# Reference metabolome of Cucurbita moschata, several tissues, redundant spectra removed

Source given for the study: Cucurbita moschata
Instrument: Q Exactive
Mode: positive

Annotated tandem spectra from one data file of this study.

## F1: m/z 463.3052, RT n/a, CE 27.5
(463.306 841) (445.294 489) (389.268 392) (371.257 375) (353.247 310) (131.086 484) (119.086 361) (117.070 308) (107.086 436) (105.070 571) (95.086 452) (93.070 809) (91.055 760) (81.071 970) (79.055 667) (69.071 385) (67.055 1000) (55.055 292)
Composition C27H43O6+; not identified further. Estimated probability 0.93.

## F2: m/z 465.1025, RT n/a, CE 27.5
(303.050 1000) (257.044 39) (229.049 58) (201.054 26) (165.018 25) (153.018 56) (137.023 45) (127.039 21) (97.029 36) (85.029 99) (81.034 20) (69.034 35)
Level 2: Hyperoside | C21H20O12 | [M+H]+ | O=c1c(OC2OC(CO)C(O)C(O)C2O)c(-c2ccc(O)c(O)c2)oc2cc(O)cc(O)c12 The spectrum does not separate it from Isoquercitroside (O=c1c(OC2OC(C(O)CO)C(O)C2O)c(-c2ccc(O)c(O)c2)oc2cc(O)cc(O)c12).

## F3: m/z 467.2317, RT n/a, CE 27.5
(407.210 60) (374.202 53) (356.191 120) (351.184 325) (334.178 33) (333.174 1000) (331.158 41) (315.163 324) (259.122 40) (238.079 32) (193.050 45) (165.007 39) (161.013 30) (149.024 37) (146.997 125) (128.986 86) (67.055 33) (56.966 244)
No confident match or formula.

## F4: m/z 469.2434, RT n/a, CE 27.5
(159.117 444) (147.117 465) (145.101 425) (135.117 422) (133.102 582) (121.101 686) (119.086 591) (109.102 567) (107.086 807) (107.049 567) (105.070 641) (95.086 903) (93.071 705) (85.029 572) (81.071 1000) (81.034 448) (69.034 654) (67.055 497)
Ion C24H37O9+, likely [M+H]+ of C24H36O9; structure open. Estimated probability 0.80.

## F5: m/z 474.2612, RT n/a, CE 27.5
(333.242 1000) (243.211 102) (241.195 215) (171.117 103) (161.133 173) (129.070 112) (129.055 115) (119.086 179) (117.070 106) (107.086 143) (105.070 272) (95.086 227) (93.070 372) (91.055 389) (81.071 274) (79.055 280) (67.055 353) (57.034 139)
Level 3: LPE 18:4 | C23H40NO7P | [M+H]+. The chain is known only by its carbons and double bonds.

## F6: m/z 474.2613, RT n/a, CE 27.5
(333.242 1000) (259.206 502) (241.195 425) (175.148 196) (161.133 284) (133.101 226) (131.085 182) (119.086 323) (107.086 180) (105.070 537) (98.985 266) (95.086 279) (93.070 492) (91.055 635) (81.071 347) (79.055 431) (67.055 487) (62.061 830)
Peaks explained: 259.206 C18H27O+, 105.070 C8H9+, 93.070 C7H9+, 91.055 C7H7+, 67.055 C5H7+, 62.061 C2H8NO+. Level 3: LPE 18:4 | C23H40NO7P | [M+H]+. The chain is known only by its carbons and double bonds.

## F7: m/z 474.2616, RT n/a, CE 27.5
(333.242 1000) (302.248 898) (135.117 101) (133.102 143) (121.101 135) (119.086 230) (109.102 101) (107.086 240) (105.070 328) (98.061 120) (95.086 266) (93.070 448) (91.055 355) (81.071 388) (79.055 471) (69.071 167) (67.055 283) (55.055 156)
Main product ions: 333.242 C21H33O3+, 302.248 C20H32NO+, 79.055 C6H7+. [M+H]+ of LPE 18:4, C23H40NO7P (rule-based lipid annotation).

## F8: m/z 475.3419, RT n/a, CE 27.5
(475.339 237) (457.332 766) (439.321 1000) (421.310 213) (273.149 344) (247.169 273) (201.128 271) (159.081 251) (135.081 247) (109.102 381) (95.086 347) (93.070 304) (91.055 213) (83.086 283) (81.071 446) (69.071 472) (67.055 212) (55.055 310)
Composition C29H47O5+; not identified further. Class: Steroids and steroid derivatives. Estimated probability 0.99.

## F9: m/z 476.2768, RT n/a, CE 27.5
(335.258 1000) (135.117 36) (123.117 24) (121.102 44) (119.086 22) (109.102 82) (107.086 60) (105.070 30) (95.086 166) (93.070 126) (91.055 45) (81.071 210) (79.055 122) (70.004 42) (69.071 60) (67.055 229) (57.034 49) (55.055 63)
Fragments are those of a lysophosphatidylethanolamine. Mass fits LPE 18:3, C23H42NO7P, as [M+H]+. The chain is known only by its carbons and double bonds.

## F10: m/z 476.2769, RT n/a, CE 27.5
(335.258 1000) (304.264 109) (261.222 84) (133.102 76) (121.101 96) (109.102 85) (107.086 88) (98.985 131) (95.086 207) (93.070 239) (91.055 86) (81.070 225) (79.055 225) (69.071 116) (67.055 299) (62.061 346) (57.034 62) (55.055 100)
[M+H]+ of LPE 18:3, C23H42NO7P (rule-based lipid annotation).

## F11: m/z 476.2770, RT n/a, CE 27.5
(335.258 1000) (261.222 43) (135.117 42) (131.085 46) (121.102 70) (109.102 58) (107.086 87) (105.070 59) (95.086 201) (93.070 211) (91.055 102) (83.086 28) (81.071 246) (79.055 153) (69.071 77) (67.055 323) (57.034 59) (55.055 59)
Fragments: 335.258 C21H35O3+, 67.055 C5H7+. LPE 18:3, C23H42NO7P, [M+H]+; lysophosphatidylethanolamine by its class-specific fragments.

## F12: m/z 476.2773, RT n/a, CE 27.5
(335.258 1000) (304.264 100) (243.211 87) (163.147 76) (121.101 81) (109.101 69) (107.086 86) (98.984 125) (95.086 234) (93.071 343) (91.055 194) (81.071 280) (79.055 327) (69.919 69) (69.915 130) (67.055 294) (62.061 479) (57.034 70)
Main product ions: 335.258 C21H35O3+, 93.071 C7H9+, 79.055 C6H7+, 62.061 C2H8NO+. LPE 18:3, C23H42NO7P, [M+H]+; lysophosphatidylethanolamine by its class-specific fragments. The chain is known only by its carbons and double bonds.
